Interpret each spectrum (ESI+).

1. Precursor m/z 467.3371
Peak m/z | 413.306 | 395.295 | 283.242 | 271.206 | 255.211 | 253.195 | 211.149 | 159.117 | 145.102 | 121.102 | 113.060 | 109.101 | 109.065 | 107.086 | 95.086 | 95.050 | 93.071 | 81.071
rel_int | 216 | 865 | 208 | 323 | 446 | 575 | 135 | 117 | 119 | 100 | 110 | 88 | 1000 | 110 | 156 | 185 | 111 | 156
ann | C27H41O3+ loss of 3 H2O | C27H39O2+ loss of H8O4 | - | - | C19H27+ | C19H25+ | C16H19+ | C12H15+ | C11H13+ | C9H13+ | C6H9O2+ | C8H13+ | C7H9O+ | C8H11+ | C7H11+ | C6H7O+ | C7H9+ | C6H9+
Assignment: C27H47O6+; most likely C27H46O6 as [M+H]+. No structure assigned. Class: Steroids and steroid derivatives. Estimated probability 0.96. Elutes at 799 s.
Ranked candidates for C27H46O6 [M+H]+: CC(CCC(O)C(C)C1C(O)CC2C3C(O)CC4CC(O)CCC4(C)C3CCC21C)C(=O)O 0.18; CC(CCC(O)C(C)C1CCC2C3C(O)CC4CC(O)CCC4(C)C3CC(O)C12C)C(=O)O 0.13; CC(CCC(O)C(C)C1CC(O)C2C3C(O)CC4CC(O)CCC4(C)C3CCC12C)C(=O)O 0.05; not listed 0.64

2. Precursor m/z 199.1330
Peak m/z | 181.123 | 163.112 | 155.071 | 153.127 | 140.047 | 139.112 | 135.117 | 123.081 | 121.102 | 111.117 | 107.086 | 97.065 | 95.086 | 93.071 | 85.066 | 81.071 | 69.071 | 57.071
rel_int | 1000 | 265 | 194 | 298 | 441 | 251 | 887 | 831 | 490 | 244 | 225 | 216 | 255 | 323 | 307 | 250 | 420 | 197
ann | C11H17O2+ loss of H2O | C11H15O+ loss of 2 H2O | C8H11O3+ loss of C3H8 | C10H17O+ loss of CH2O2 | - | C9H15O+ loss of C2H4O2 | C10H15+ loss of CH2O2 + H2O | C8H11O+ loss of C3H8O2 | C9H13+ loss of C2H6O3 | C8H15+ loss of C3H4O3 | C8H11+ loss of C3H8O3 | C6H9O+ loss of C5H10O2 | C7H11+ loss of C4H8O3 | C7H9+ loss of C4H10O3 | C5H9O+ loss of C6H10O2 | C6H9+ loss of C5H10O3 | C5H9+ loss of C6H10O3 | C4H9+ loss of C7H10O3
Assignment: C11H19O3+; most likely C11H18O3 as [M+H]+. No structure assigned. Estimated probability 0.88. Elutes at 800 s.

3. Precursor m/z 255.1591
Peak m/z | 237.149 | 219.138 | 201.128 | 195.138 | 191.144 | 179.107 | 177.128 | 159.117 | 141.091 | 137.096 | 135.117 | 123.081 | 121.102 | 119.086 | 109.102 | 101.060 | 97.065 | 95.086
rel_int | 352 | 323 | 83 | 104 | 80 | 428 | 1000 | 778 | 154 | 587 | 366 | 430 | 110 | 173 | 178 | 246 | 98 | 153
ann | C14H21O3+ loss of H2O | C14H19O2+ loss of 2 H2O | C14H17O+ loss of 3 H2O | C12H19O2+ loss of C2H4O2 | C13H19O+ loss of CH2O2 + H2O | C11H15O2+ loss of C3H8O2 | C12H17O+ loss of C2H6O3 | C12H15+ loss of C2H8O4 | C8H13O2+ loss of C6H10O2 | C9H13O+ loss of C5H10O3 | C10H15+ loss of C4H8O4 | C8H11O+ loss of C6H12O3 | C9H13+ loss of C5H10O4 | C9H11+ loss of C5H12O4 | C8H13+ loss of C6H10O4 | C5H9O2+ loss of C9H14O2 | C6H9O+ loss of C8H14O3 | C7H11+ loss of C7H12O4
Assignment: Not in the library, but it fragments like 7-methylidene-10-oxo-4-propan-2-ylundec-5-enoic acid (C=C(C=CC(CCC(=O)O)C(C)C)CCC(C)=O) offset by +1.9793 = +O -CH2. That gives C14H22O4 ([M+H]+). The scaffold is a hypothesis. Elutes at 800 s.

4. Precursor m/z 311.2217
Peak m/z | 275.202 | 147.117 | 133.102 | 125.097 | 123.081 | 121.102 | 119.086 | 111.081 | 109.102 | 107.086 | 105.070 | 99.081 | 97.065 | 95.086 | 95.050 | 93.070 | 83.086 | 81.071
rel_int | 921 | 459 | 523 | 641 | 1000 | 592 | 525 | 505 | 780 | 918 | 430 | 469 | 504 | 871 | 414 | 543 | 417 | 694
ann | C18H27O2+ loss of 2 H2O | C11H15+ loss of C7H16O4 | C10H13+ loss of C8H18O4 | C8H13O+ loss of C10H18O3 | C8H11O+ loss of C10H20O3 | C9H13+ loss of C9H18O4 | C9H11+ loss of C9H20O4 | C7H11O+ | C8H13+ | C8H11+ | C8H9+ | C6H11O+ | C6H9O+ | C7H11+ | C6H7O+ | C7H9+ | C6H11+ | C6H9+
Assignment: Composition C18H31O4+; not identified further. Estimated probability 1.00. Elutes at 801 s.

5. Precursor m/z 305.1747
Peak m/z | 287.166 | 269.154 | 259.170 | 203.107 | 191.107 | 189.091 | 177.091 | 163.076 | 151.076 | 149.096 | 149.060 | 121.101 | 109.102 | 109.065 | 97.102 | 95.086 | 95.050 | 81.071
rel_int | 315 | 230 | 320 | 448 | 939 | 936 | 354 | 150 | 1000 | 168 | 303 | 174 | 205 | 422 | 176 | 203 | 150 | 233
ann | C18H23O3+ loss of H2O | C18H21O2+ loss of 2 H2O | C17H23O2+ loss of CH2O2 | C13H15O2+ loss of C5H10O2 | C12H15O2+ loss of C6H10O2 | C12H13O2+ loss of C6H12O2 | C11H13O2+ loss of C7H12O2 | C10H11O2+ loss of C8H14O2 | C9H11O2+ loss of C9H14O2 | C10H13O+ loss of C8H12O3 | C9H9O2+ loss of C9H16O2 | C9H13+ loss of C9H12O4 | C8H13+ loss of C10H12O4 | C7H9O+ loss of C11H16O3 | C7H13+ | C7H11+ | C6H7O+ | C6H9+
Assignment: Composition C18H25O4+; not identified further. Estimated probability 1.00. Elutes at 801 s.

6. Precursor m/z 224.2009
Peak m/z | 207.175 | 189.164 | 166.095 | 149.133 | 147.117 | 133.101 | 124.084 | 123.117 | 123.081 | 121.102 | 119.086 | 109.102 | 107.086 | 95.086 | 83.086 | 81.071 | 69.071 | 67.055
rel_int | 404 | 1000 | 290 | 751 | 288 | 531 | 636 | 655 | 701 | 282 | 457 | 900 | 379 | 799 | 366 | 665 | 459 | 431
ann | C14H23O+ loss of NH3 | C14H21+ loss of H2O + NH3 | - | C11H17+ loss of C3H9NO | C11H15+ loss of C3H11NO | - | - | C9H15+ loss of C5H11NO | C8H11O+ loss of C6H15N | C9H13+ loss of C5H13NO | C9H11+ loss of C5H15NO | C8H13+ loss of C6H13NO | C8H11+ loss of C6H15NO | C7H11+ loss of C7H15NO | C6H11+ loss of C8H15NO | C6H9+ loss of C8H17NO | C5H9+ loss of C9H17NO | C5H7+ loss of C9H19NO
Assignment: Composition C14H26NO+; not identified further. Estimated probability 0.98. Elutes at 801 s.

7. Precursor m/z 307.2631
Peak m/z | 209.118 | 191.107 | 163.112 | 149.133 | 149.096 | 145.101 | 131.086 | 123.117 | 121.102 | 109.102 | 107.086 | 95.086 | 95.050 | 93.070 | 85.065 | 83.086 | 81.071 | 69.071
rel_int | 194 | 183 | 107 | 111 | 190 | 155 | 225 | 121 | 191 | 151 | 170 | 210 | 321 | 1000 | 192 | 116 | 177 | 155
ann | - | - | C11H15O+ loss of C9H20O | C11H17+ loss of C9H18O2 | C10H13O+ loss of C10H22O | C11H13+ loss of C9H22O2 | C10H11+ loss of C10H24O2 | C9H15+ loss of C11H20O2 | C9H13+ loss of C11H22O2 | C8H13+ loss of C12H22O2 | C8H11+ | C7H11+ | C6H7O+ | C7H9+ | C5H9O+ | C6H11+ | C6H9+ | C5H9+
Assignment: Composition C20H35O2+; not identified further. Estimated probability 0.98. Elutes at 801 s.

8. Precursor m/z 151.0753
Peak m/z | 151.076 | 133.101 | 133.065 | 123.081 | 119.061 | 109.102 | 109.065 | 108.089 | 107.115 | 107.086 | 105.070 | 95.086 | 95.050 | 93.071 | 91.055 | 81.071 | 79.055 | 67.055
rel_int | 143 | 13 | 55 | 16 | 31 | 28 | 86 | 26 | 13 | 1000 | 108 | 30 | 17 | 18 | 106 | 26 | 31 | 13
ann | C9H11O2+ (precursor) | - | C9H9O+ loss of H2O | - | - | - | C7H9O+ loss of C2H2O | - | - | C8H11+ loss of CO2 | C8H9+ loss of CH2O2 | - | - | - | C7H7+ loss of C2H4O2 | - | - | -
Assignment: Composition C9H11O2+; not identified further. Class: Benzene and substituted derivatives. May be an in-source fragment. Estimated probability 1.00. Elutes at 802 s.

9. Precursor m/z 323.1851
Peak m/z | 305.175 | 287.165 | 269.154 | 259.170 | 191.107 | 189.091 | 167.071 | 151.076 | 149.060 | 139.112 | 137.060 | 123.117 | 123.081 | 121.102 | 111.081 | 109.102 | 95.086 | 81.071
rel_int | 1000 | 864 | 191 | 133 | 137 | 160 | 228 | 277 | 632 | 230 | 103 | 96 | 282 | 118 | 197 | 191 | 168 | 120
ann | C18H25O4+ loss of H2O | C18H23O3+ loss of 2 H2O | C18H21O2+ loss of 3 H2O | C17H23O2+ loss of CH2O2 + H2O | C12H15O2+ loss of C6H12O3 | C12H13O2+ loss of C6H14O3 | C9H11O3+ loss of C9H16O2 | C9H11O2+ loss of C9H16O3 | C9H9O2+ loss of C9H18O3 | C9H15O+ loss of C9H12O4 | C8H9O2+ loss of C10H18O3 | C9H15+ | C8H11O+ | C9H13+ | C7H11O+ | C8H13+ | C7H11+ | C6H9+
Assignment: Composition C18H27O5+; not identified further. Estimated probability 1.00. Elutes at 802 s.

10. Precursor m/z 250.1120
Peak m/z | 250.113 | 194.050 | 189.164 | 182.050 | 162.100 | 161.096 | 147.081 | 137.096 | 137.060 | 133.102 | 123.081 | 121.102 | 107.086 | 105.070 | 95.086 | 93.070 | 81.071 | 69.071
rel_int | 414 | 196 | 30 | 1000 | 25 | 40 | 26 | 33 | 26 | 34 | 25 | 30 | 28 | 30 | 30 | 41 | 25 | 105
ann | C11H16N5S+ (precursor) | C7H8N5S+ loss of C4H8 | - | C6H8N5S+ loss of C5H8 | - | - | - | - | - | - | - | - | - | - | - | C7H9+ loss of C4H7N5S | - | C5H9+ loss of C6H7N5S
Assignment: C11H16N5S+; most likely C11H15N5S as [M+H]+. No structure assigned. Estimated probability 0.94. Elutes at 802 s.
Ranked candidates for C11H15N5S [M+H]+: N-(3-methylbut-2-enyl)-2-methylsulfanyl-7H-purin-6-amine, CSc1nc(NCC=C(C)C)c2[nH]cnc2n1 0.60; not listed 0.40

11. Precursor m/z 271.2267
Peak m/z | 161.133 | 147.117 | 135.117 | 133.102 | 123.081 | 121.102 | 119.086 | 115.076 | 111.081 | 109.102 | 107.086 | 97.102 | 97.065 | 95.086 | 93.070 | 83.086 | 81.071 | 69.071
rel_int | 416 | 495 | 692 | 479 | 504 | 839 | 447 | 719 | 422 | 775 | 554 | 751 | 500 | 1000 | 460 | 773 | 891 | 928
ann | - | C11H15+ loss of C5H16O3 | C10H15+ loss of C6H16O3 | C10H13+ loss of C6H18O3 | - | C9H13+ loss of C7H18O3 | C9H11+ loss of C7H20O3 | - | C7H11O+ loss of C9H20O2 | C8H13+ loss of C8H18O3 | C8H11+ loss of C8H20O3 | C7H13+ loss of C9H18O3 | C6H9O+ loss of C10H22O2 | C7H11+ loss of C9H20O3 | C7H9+ loss of C9H22O3 | C6H11+ loss of C10H20O3 | C6H9+ loss of C10H22O3 | C5H9+
Assignment: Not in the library, but it fragments like FA 18:2;O offset by -26.0157 = -C2H2. Ion C16H31O3+, neutral C16H30O3. The formula is firmer than the structure. Elutes at 803 s.

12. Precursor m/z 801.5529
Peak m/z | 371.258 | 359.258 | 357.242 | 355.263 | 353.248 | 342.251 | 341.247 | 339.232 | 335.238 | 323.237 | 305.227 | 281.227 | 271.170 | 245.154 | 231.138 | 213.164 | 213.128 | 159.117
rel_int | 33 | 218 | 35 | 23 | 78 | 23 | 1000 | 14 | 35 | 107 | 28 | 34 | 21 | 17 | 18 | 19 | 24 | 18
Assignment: No annotation. Elutes at 803 s.

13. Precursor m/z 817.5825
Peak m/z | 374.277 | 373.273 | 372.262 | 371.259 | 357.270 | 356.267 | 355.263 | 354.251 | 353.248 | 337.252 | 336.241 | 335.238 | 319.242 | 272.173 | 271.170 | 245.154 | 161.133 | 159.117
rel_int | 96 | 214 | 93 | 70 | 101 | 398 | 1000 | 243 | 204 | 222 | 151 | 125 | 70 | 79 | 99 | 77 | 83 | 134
ann | - | C24H37O3+ | - | C24H35O3+ | - | - | C24H35O2+ | - | C24H33O2+ | - | - | C24H31O+ | C24H31+ | - | C18H23O2+ | C16H21O2+ | C12H17+ | C12H15+
Assignment: Composition C48H81O10+; not identified further. Class: Steroids and steroid derivatives. Estimated probability 1.00. Elutes at 804 s.
Ranked candidates for C24H40O5 [2M+H]+: Muricholic acid, CC(CCC(=O)O)C1CCC2C3C(O)C(O)C4CC(O)CCC4(C)C3CCC12C 0.30; CC(CCC(=O)O)C1CCC2C3C(O)CC4CC(O)CCC4(C)C3C(O)CC12C 0.07; not listed 0.63

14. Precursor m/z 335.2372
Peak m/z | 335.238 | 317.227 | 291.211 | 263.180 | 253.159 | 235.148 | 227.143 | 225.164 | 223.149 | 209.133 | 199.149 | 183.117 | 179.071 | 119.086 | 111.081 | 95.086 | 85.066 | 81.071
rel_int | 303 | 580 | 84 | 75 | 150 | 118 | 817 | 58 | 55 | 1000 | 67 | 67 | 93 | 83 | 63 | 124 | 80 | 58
ann | C24H31O+ (precursor) | C24H29+ loss of H2O | C22H27+ loss of C2H4O | C20H23+ loss of C4H8O | C18H21O+ loss of C6H10 | C18H19+ loss of C6H12O | C16H19O+ loss of C8H12 | C17H21+ loss of C7H10O | C17H19+ loss of C7H12O | C16H17+ loss of C8H14O | C15H19+ loss of C9H12O | C14H15+ loss of C10H16O | - | C9H11+ | C7H11O+ | C7H11+ | C5H9O+ | C6H9+
Assignment: Tentative composition C24H31O+. Estimated probability 0.85. Elutes at 804 s.

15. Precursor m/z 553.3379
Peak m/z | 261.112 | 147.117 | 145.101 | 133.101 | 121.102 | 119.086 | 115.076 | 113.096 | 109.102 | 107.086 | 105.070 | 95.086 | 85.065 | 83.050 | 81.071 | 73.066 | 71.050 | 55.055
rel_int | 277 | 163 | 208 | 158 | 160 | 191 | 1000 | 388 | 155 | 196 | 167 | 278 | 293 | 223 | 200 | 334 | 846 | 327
ann | C15H17O4+ | C11H15+ | C11H13+ | C10H13+ | C9H13+ | C9H11+ | C6H11O2+ | C7H13O+ | C8H13+ | C8H11+ | C8H9+ | C7H11+ | C5H9O+ | C5H7O+ | C6H9+ | C4H9O+ | C4H7O+ | C4H7+
Assignment: Composition C30H49O9+; not identified further. Estimated probability 0.90. Elutes at 805 s.

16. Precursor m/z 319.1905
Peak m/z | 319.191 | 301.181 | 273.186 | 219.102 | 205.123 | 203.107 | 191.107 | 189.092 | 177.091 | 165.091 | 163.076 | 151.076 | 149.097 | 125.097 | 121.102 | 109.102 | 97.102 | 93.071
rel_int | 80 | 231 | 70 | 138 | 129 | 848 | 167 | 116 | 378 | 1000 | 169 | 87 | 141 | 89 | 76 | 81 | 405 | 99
ann | C19H27O4+ (precursor) | C19H25O3+ loss of H2O | C18H25O2+ loss of CH2O2 | C13H15O3+ loss of C6H12O | C13H17O2+ loss of C6H10O2 | C13H15O2+ loss of C6H12O2 | C12H15O2+ loss of C7H12O2 | C12H13O2+ loss of C7H14O2 | C11H13O2+ loss of C8H14O2 | C10H13O2+ loss of C9H14O2 | C10H11O2+ loss of C9H16O2 | C9H11O2+ loss of C10H16O2 | C10H13O+ loss of C9H14O3 | C8H13O+ loss of C11H14O3 | C9H13+ loss of C10H14O4 | C8H13+ | C7H13+ | C7H9+
Assignment: Composition C19H27O4+; not identified further. Estimated probability 0.99. Elutes at 806 s.

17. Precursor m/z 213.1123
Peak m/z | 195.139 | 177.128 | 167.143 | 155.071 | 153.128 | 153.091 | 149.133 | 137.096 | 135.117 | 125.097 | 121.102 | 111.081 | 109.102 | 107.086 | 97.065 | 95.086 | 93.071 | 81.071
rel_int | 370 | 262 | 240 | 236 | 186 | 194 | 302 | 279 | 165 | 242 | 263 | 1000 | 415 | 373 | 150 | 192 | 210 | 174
ann | - | - | - | C8H11O3+ loss of C3H6O | - | C9H13O2+ loss of C2H4O2 | - | C9H13O+ loss of C2H4O3 | C10H15+ loss of CH2O4 | C8H13O+ loss of C3H4O3 | C9H13+ loss of C2H4O4 | C7H11O+ loss of C4H6O3 | C8H13+ loss of C3H4O4 | C8H11+ loss of C3H6O4 | C6H9O+ loss of C5H8O3 | C7H11+ loss of C4H6O4 | C7H9+ loss of C4H8O4 | C6H9+ loss of C5H8O4
Assignment: Composition C11H17O4+; not identified further. Estimated probability 0.99. Elutes at 806 s.

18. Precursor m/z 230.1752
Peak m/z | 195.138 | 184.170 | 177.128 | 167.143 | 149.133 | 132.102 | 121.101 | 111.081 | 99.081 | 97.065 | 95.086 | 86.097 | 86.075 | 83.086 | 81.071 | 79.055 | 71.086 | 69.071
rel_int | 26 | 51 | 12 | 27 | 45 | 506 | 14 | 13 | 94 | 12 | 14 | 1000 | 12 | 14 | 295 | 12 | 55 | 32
ann | - | C11H22NO+ loss of CH2O2 | - | - | - | C6H14NO2+ loss of C6H10O | - | C7H11O+ loss of C5H13NO2 | C6H11O+ loss of C6H13NO2 | C6H9O+ loss of C6H15NO2 | C7H11+ loss of C5H13NO3 | C5H12N+ loss of C7H12O3 | - | C6H11+ loss of C6H13NO3 | C6H9+ loss of C6H15NO3 | C6H7+ loss of C6H17NO3 | - | C5H9+ loss of C7H15NO3
Assignment: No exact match. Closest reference: FA 10:1 amide of leucine ([M+H]+ 284.2220), shifted by -54.0470 (-C4H6). Likely C12H23NO3, observed as [M+H]+. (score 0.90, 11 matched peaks). Elutes at 806 s.

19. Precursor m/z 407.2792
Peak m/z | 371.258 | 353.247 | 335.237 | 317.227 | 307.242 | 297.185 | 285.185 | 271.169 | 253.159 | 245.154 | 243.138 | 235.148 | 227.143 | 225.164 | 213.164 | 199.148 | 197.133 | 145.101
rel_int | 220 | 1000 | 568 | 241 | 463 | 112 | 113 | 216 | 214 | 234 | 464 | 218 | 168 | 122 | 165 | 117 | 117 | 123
ann | C24H35O3+ loss of 2 H2O | C24H33O2+ loss of 3 H2O | C24H31O+ loss of H8O4 | C24H29+ loss of H10O5 | C23H31+ loss of CH8O5 | - | - | - | - | C16H21O2+ loss of C8H18O3 | - | - | - | - | C16H21+ loss of C8H18O5 | C15H19+ | C15H17+ | C11H13+
Assignment: Neutral formula C24H38O5 ([M+H]+); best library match 3-alpha-7-beta-12-keto, SMILES C1CC(C(C)CCC(=O)O)C2(C)C(=O)CC3C(C(O)CC4CC(O)CCC43C)C12. (Steroids and steroid derivatives). Elutes at 806 s.

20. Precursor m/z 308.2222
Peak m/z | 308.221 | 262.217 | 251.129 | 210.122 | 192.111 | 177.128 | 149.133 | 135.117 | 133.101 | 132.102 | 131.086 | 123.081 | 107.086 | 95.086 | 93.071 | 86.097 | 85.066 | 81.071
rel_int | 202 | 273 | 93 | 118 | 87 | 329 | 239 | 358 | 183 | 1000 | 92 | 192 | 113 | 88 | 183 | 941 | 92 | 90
ann | C18H30NO3+ (precursor) | C17H28NO+ loss of CH2O2 | - | - | - | C12H17O+ loss of C6H13NO2 | C11H17+ loss of C7H13NO3 | C10H15+ loss of C8H15NO3 | C10H13+ loss of C8H17NO3 | C6H14NO2+ loss of C12H16O | C10H11+ loss of C8H19NO3 | C8H11O+ loss of C10H19NO2 | C8H11+ | C7H11+ | C7H9+ | C5H12N+ | C5H9O+ | C6H9+
Assignment: Composition C18H30NO3+; not identified further. Class: Carboxylic acids and derivatives. Estimated probability 1.00. Elutes at 807 s.

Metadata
Source: Mus musculus
MS platform: Q-Exactive
Study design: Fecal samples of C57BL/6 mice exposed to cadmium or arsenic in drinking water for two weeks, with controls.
Material: feces
Time: 2 weeks exposure
Medium: drinking water
Strain: C57BL/6
Method: nanoLC Q-Exactive positive DDA
Dataset: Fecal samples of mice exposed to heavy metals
